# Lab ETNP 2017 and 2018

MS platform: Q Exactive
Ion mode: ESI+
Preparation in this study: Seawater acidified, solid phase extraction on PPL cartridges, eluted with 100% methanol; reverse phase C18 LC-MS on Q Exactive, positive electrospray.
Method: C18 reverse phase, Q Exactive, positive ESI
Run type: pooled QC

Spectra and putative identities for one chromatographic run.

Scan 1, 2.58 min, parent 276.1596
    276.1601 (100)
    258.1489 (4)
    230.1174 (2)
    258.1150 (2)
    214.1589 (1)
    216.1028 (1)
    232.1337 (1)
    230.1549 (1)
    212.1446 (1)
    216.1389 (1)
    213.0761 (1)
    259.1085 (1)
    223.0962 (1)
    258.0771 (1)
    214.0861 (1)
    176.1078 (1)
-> The ion is C16H22NO3+.
Possible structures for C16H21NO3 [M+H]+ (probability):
Annotine, CC12CC34C5CCCN3CC=CC4(O)C1CC5OC2=O 0.12
O=C1CC2=C(CCCN3CCC4=CCC(O)CC423)CO1 0.04
Annotinine, CC1CC23C4CCCN2CC2OC2C13C1CC4OC1=O 0.03
none of these 0.81
Assigned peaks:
m/z 176.1078 C11H14NO+
m/z 214.0861 C13H12NO2+
m/z 214.1589 C15H20N+
m/z 216.1028 C13H14NO2+
m/z 216.1389 C14H18NO+
m/z 230.1174 C14H16NO2+
m/z 230.1549 C15H20NO+
m/z 232.1337 C14H18NO2+
m/z 258.1489 C16H20NO2+
m/z 276.1601 C16H22NO3+ precursor

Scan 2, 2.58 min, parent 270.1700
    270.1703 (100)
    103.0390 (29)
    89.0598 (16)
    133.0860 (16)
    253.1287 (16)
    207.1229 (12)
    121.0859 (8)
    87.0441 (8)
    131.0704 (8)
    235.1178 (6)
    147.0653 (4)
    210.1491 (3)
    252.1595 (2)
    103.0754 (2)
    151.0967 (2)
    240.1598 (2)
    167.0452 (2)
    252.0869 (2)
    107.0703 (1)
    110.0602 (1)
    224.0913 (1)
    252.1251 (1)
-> Ion formula probably C14H24NO4+.
Assigned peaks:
m/z 87.0441 C4H7O2+
m/z 103.0390 C4H7O3+
m/z 103.0754 C5H11O2+
m/z 107.0703 C4H11O3+
m/z 110.0602 C6H8NO+
m/z 121.0859 C5H13O3+
m/z 131.0704 C6H11O3+
m/z 147.0653 C6H11O4+
m/z 151.0967 C6H15O4+
m/z 210.1491 C12H20NO2+
m/z 240.1598 C13H22NO3+
m/z 252.1595 C14H22NO3+
m/z 270.1703 C14H24NO4+ precursor

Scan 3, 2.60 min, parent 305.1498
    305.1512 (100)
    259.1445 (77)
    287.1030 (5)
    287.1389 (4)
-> The ion is C16H21N2O4+.
Assigned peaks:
m/z 259.1445 C15H19N2O2+
m/z 287.1389 C16H19N2O3+
m/z 305.1512 C16H21N2O4+ precursor

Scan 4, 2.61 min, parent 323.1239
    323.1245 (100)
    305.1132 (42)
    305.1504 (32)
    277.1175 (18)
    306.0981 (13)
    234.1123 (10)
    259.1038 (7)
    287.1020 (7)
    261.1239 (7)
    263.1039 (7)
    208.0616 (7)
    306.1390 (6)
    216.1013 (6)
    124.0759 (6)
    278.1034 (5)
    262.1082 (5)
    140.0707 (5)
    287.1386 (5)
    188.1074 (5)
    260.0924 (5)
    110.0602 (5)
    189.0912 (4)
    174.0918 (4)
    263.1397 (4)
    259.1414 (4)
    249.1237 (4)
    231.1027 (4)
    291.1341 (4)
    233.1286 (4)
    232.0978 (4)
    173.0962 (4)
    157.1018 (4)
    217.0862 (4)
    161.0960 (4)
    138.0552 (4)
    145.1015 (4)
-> The ion is C15H19N2O6+.
Assigned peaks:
m/z 110.0602 C6H8NO+
m/z 124.0759 C7H10NO+
m/z 138.0552 C7H8NO2+
m/z 140.0707 C7H10NO2+
m/z 145.1015 C11H13+
m/z 157.1018 C12H13+
m/z 161.0960 C11H13O+
m/z 173.0962 C12H13O+
m/z 174.0918 C11H12NO+
m/z 188.1074 C12H14NO+
m/z 189.0912 C12H13O2+
m/z 208.0616 C10H10NO4+
m/z 216.1013 C13H14NO2+
m/z 217.0862 C13H13O3+
m/z 231.1027 C14H15O3+
m/z 232.0978 C13H14NO3+
m/z 233.1286 C13H17N2O2+
m/z 234.1123 C13H16NO3+
m/z 249.1237 C13H17N2O3+
m/z 260.0924 C14H14NO4+
m/z 261.1239 C14H17N2O3+
m/z 262.1082 C14H16NO4+
m/z 278.1034 C14H16NO5+
m/z 287.1020 C15H15N2O4+
m/z 305.1132 C15H17N2O5+
m/z 306.0981 C15H16NO6+
m/z 323.1245 C15H19N2O6+ precursor

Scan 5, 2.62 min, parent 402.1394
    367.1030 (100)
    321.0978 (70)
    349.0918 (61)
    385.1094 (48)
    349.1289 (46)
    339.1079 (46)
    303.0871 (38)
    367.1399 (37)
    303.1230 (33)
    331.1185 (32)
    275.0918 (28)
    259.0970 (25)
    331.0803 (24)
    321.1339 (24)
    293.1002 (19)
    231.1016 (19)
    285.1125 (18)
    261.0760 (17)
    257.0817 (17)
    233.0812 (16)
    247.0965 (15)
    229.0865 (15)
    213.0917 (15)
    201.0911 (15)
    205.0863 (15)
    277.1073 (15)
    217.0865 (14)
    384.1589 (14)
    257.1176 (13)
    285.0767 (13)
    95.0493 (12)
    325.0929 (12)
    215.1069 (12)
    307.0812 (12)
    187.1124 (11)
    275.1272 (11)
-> C17H24NO10+; most likely C17H20O10 as [M+NH4]+. No structure assigned.
Assigned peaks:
m/z 95.0493 C6H7O+
m/z 187.1124 C13H15O+
m/z 201.0911 C13H13O2+
m/z 205.0863 C12H13O3+
m/z 213.0917 C14H13O2+
m/z 215.1069 C14H15O2+
m/z 217.0865 C13H13O3+
m/z 229.0865 C14H13O3+
m/z 231.1016 C14H15O3+
m/z 233.0812 C13H13O4+
m/z 247.0965 C14H15O4+
m/z 257.0817 C15H13O4+
m/z 257.1176 C16H17O3+
m/z 259.0970 C15H15O4+
m/z 261.0760 C14H13O5+
m/z 275.0918 C15H15O5+
m/z 275.1272 C16H19O4+
m/z 277.1073 C15H17O5+
m/z 285.0767 C16H13O5+
m/z 303.0871 C16H15O6+
m/z 307.0812 C15H15O7+
m/z 321.0978 C16H17O7+
m/z 325.0929 C15H17O8+
m/z 339.1079 C16H19O8+
m/z 349.0918 C17H17O8+
m/z 367.1030 C17H19O9+

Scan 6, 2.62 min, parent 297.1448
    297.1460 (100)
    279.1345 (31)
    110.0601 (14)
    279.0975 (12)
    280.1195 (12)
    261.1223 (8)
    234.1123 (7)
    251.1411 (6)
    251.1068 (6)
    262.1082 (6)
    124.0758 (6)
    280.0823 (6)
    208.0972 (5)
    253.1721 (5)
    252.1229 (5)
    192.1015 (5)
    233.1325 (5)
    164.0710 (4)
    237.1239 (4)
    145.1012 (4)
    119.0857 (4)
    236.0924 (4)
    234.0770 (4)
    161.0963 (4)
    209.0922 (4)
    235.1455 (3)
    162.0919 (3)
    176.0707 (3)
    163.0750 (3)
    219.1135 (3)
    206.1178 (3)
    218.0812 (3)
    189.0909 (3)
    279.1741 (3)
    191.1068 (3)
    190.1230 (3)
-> The ion is C14H21N2O5+.
Assigned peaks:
m/z 110.0601 C6H8NO+
m/z 119.0857 C9H11+
m/z 124.0758 C7H10NO+
m/z 145.1012 C11H13+
m/z 161.0963 C11H13O+
m/z 162.0919 C10H12NO+
m/z 163.0750 C10H11O2+
m/z 164.0710 C9H10NO2+
m/z 176.0707 C10H10NO2+
m/z 189.0909 C12H13O2+
m/z 190.1230 C12H16NO+
m/z 191.1068 C12H15O2+
m/z 192.1015 C11H14NO2+
m/z 206.1178 C12H16NO2+
m/z 208.0972 C11H14NO3+
m/z 209.0922 C10H13N2O3+
m/z 218.0812 C12H12NO3+
m/z 219.1135 C12H15N2O2+
m/z 234.0770 C12H12NO4+
m/z 234.1123 C13H16NO3+
m/z 236.0924 C12H14NO4+
m/z 237.1239 C12H17N2O3+
m/z 252.1229 C13H18NO4+
m/z 262.1082 C14H16NO4+
m/z 279.1345 C14H19N2O4+
m/z 297.1460 C14H21N2O5+ precursor

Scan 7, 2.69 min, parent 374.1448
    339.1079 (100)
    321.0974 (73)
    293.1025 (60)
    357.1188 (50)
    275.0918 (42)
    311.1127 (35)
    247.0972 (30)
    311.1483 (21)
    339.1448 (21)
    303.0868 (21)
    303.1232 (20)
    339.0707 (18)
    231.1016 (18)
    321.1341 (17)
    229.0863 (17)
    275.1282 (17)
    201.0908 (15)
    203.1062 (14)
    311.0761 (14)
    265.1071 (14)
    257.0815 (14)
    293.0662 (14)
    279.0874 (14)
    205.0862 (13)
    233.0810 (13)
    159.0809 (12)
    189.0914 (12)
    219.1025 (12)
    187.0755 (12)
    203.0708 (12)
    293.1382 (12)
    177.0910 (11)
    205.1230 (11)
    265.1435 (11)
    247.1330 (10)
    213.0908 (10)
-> C16H24NO9+; most likely C16H20O9 as [M+NH4]+. No structure assigned.
Assigned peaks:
m/z 159.0809 C11H11O+
m/z 177.0910 C11H13O2+
m/z 187.0755 C12H11O2+
m/z 189.0914 C12H13O2+
m/z 201.0908 C13H13O2+
m/z 203.0708 C12H11O3+
m/z 203.1062 C13H15O2+
m/z 205.0862 C12H13O3+
m/z 205.1230 C13H17O2+
m/z 213.0908 C14H13O2+
m/z 219.1025 C13H15O3+
m/z 229.0863 C14H13O3+
m/z 231.1016 C14H15O3+
m/z 233.0810 C13H13O4+
m/z 247.0972 C14H15O4+
m/z 247.1330 C15H19O3+
m/z 257.0815 C15H13O4+
m/z 265.1071 C14H17O5+
m/z 265.1435 C15H21O4+
m/z 275.0918 C15H15O5+
m/z 279.0874 C14H15O6+
m/z 293.0662 C14H13O7+
m/z 293.1025 C15H17O6+
m/z 303.0868 C16H15O6+
m/z 311.0761 C14H15O8+
m/z 311.1127 C15H19O7+
m/z 321.0974 C16H17O7+
m/z 339.1079 C16H19O8+
m/z 357.1188 C16H21O9+

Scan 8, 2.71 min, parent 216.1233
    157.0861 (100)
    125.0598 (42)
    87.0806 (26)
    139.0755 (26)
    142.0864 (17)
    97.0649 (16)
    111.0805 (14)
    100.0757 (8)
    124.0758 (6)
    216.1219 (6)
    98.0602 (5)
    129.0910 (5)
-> The ion is C10H18NO4+.
Assigned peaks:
m/z 87.0806 C5H11O+
m/z 97.0649 C6H9O+
m/z 98.0602 C5H8NO+
m/z 100.0757 C5H10NO+
m/z 111.0805 C7H11O+
m/z 124.0758 C7H10NO+
m/z 125.0598 C7H9O2+
m/z 129.0910 C7H13O2+
m/z 139.0755 C8H11O2+
m/z 142.0864 C7H12NO2+
m/z 157.0861 C8H13O3+
m/z 216.1219 C10H18NO4+ precursor

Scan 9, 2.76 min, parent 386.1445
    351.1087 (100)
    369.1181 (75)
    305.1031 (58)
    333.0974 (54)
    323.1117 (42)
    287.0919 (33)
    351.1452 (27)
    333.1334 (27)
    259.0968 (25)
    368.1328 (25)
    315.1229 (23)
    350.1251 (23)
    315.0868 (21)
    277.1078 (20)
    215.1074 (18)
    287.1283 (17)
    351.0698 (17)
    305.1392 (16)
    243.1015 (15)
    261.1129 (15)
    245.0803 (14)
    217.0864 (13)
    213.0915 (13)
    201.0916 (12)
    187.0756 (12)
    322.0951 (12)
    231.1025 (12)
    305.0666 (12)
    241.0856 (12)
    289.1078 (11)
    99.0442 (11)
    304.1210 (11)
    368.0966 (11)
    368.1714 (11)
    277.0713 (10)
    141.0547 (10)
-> The ion is C17H24NO9+.
Assigned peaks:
m/z 99.0442 C5H7O2+
m/z 141.0547 C7H9O3+
m/z 187.0756 C12H11O2+
m/z 201.0916 C13H13O2+
m/z 213.0915 C14H13O2+
m/z 215.1074 C14H15O2+
m/z 217.0864 C13H13O3+
m/z 231.1025 C14H15O3+
m/z 241.0856 C15H13O3+
m/z 243.1015 C15H15O3+
m/z 245.0803 C14H13O4+
m/z 259.0968 C15H15O4+
m/z 261.1129 C15H17O4+
m/z 277.0713 C14H13O6+
m/z 277.1078 C15H17O5+
m/z 287.0919 C16H15O5+
m/z 289.1078 C16H17O5+
m/z 305.0666 C15H13O7+
m/z 305.1031 C16H17O6+
m/z 315.0868 C17H15O6+
m/z 333.0974 C17H17O7+
m/z 351.1087 C17H19O8+
m/z 369.1181 C17H21O9+

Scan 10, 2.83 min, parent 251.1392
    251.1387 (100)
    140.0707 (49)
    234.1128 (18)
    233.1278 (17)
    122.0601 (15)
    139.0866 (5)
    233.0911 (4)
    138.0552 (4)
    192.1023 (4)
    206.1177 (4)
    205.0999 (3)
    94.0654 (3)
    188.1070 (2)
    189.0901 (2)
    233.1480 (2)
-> The ion is C13H19N2O3+.
Assigned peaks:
m/z 94.0654 C6H8N+
m/z 122.0601 C7H8NO+
m/z 138.0552 C7H8NO2+
m/z 139.0866 C7H11N2O+
m/z 140.0707 C7H10NO2+
m/z 188.1070 C12H14NO+
m/z 192.1023 C11H14NO2+
m/z 206.1177 C12H16NO2+
m/z 233.1278 C13H17N2O2+
m/z 234.1128 C13H16NO3+
m/z 251.1387 C13H19N2O3+ precursor

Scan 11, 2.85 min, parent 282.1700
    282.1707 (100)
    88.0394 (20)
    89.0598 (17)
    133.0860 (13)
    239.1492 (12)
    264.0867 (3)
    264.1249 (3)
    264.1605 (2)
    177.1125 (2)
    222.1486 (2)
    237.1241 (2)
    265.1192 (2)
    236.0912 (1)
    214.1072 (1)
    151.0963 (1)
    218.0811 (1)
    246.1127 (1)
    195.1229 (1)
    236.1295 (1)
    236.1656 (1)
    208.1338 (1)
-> The ion is C15H24NO4+.
Assigned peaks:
m/z 88.0394 C3H6NO2+
m/z 151.0963 C6H15O4+
m/z 208.1338 C12H18NO2+
m/z 214.1072 C10H16NO4+
m/z 222.1486 C13H20NO2+
m/z 236.1656 C14H22NO2+
m/z 264.1605 C15H22NO3+
m/z 282.1707 C15H24NO4+ precursor

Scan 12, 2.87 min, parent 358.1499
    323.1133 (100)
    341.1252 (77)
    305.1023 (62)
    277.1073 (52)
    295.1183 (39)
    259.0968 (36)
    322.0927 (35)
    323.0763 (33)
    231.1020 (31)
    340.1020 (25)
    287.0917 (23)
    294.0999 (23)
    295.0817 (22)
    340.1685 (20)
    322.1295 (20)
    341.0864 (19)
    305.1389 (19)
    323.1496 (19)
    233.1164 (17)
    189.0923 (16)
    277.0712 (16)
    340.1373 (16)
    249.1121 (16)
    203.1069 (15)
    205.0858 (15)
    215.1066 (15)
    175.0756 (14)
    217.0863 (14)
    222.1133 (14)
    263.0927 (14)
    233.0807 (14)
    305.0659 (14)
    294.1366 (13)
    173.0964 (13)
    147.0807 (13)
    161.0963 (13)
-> C16H24NO8+; most likely C16H20O8 as [M+NH4]+. No structure assigned.
Assigned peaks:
m/z 147.0807 C10H11O+
m/z 161.0963 C11H13O+
m/z 173.0964 C12H13O+
m/z 175.0756 C11H11O2+
m/z 203.1069 C13H15O2+
m/z 205.0858 C12H13O3+
m/z 215.1066 C14H15O2+
m/z 217.0863 C13H13O3+
m/z 222.1133 C12H16NO3+
m/z 231.1020 C14H15O3+
m/z 233.0807 C13H13O4+
m/z 249.1121 C14H17O4+
m/z 259.0968 C15H15O4+
m/z 263.0927 C14H15O5+
m/z 277.0712 C14H13O6+
m/z 277.1073 C15H17O5+
m/z 287.0917 C16H15O5+
m/z 295.0817 C14H15O7+
m/z 295.1183 C15H19O6+
m/z 305.1023 C16H17O6+
m/z 322.1295 C16H20NO6+
m/z 323.1133 C16H19O7+

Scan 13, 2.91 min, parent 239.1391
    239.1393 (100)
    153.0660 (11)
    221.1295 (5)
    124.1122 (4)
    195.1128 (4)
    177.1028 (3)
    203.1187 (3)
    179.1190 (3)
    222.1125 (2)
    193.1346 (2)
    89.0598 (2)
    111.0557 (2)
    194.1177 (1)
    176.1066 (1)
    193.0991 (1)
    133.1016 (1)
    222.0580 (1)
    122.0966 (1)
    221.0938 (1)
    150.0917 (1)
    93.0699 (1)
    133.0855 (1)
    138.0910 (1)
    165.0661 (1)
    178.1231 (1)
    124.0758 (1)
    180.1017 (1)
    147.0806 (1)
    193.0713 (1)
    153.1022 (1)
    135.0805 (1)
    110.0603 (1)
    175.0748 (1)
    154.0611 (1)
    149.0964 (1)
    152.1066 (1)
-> C12H19N2O3+; most likely C12H18N2O3 as [M+H]+. No structure assigned.
Assigned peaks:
m/z 93.0699 C7H9+
m/z 110.0603 C6H8NO+
m/z 111.0557 C5H7N2O+
m/z 122.0966 C8H12N+
m/z 124.0758 C7H10NO+
m/z 124.1122 C8H14N+
m/z 133.1016 C10H13+
m/z 135.0805 C9H11O+
m/z 138.0910 C8H12NO+
m/z 147.0806 C10H11O+
m/z 149.0964 C10H13O+
m/z 150.0917 C9H12NO+
m/z 152.1066 C9H14NO+
m/z 153.0660 C7H9N2O2+
m/z 153.1022 C8H13N2O+
m/z 165.0661 C8H9N2O2+
m/z 175.0748 C11H11O2+
m/z 176.1066 C11H14NO+
m/z 177.1028 C10H13N2O+
m/z 178.1231 C11H16NO+
m/z 179.1190 C10H15N2O+
m/z 180.1017 C10H14NO2+
m/z 193.1346 C11H17N2O+
m/z 194.1177 C11H16NO2+
m/z 195.1128 C10H15N2O2+
m/z 203.1187 C12H15N2O+
m/z 221.1295 C12H17N2O2+
m/z 222.1125 C12H16NO3+
m/z 239.1393 C12H19N2O3+ precursor

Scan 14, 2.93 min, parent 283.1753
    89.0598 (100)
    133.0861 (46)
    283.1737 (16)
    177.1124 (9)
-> Putatively Hexaethylene glycol (C12H26O7, [M+H]+): OCCOCCOCCOCCOCCOCCO Regioisomers cannot be ruled out by MS2. (Organic oxygen compounds / Organooxygen compounds).
Assigned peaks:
m/z 89.0598 C4H9O2+ (piece *CCOCCO)
m/z 133.0861 C6H13O3+ (piece *CCOCCOCCO)
m/z 177.1124 C8H17O4+ (piece *CCOCCOCCOCCO)
m/z 283.1737 C12H27O7+ precursor

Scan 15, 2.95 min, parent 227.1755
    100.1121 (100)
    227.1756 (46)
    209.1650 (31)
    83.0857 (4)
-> The ion is C12H23N2O2+.
Assigned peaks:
m/z 83.0857 C6H11+
m/z 100.1121 C6H14N+
m/z 209.1650 C12H21N2O+
m/z 227.1756 C12H23N2O2+ precursor

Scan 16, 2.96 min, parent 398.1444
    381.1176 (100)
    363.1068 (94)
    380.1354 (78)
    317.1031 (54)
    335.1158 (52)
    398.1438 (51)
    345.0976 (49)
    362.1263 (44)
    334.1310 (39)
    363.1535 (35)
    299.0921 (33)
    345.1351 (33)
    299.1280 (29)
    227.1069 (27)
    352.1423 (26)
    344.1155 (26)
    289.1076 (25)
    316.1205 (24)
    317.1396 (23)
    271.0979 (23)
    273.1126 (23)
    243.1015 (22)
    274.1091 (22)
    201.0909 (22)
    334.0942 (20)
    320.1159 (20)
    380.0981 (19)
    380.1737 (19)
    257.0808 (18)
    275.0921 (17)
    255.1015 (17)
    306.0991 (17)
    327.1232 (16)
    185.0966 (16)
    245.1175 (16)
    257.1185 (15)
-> The ion is C18H24NO9+.
Assigned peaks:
m/z 185.0966 C13H13O+
m/z 201.0909 C13H13O2+
m/z 227.1069 C15H15O2+
m/z 243.1015 C15H15O3+
m/z 245.1175 C15H17O3+
m/z 255.1015 C16H15O3+
m/z 257.0808 C15H13O4+
m/z 273.1126 C16H17O4+
m/z 275.0921 C15H15O5+
m/z 289.1076 C16H17O5+
m/z 299.0921 C17H15O5+
m/z 317.1031 C17H17O6+
m/z 345.0976 C18H17O7+
m/z 363.1068 C18H19O8+
m/z 380.1354 C18H22NO8+
m/z 381.1176 C18H21O9+
m/z 398.1438 C18H24NO9+ precursor

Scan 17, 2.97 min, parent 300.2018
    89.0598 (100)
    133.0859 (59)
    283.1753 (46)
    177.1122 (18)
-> Hexaethylene glycol, OCCOCCOCCOCCOCCOCCO; C12H26O7, [M+NH4]+. No standard was run. Class: Organooxygen compounds.
Possible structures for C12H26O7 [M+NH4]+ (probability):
Hexaethylene glycol, OCCOCCOCCOCCOCCOCCO 0.95
none of these 0.05
Assigned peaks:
m/z 89.0598 C4H9O2+ (piece *CCOCCO)
m/z 133.0859 C6H13O3+ (piece *CCOCCOCCO)
m/z 283.1753 C12H27O7+

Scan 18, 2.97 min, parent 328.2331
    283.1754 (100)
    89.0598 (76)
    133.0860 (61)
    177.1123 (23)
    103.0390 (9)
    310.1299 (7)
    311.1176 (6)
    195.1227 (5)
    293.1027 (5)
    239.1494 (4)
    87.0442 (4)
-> C14H34NO7+; most likely C14H30O7 as [M+NH4]+. No structure assigned. Class: Organooxygen compounds.
Assigned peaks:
m/z 87.0442 C4H7O2+
m/z 89.0598 C4H9O2+
m/z 103.0390 C4H7O3+
m/z 133.0860 C6H13O3+
m/z 177.1123 C8H17O4+
m/z 195.1227 C8H19O5+
m/z 239.1494 C10H23O6+
m/z 283.1754 C12H27O7+
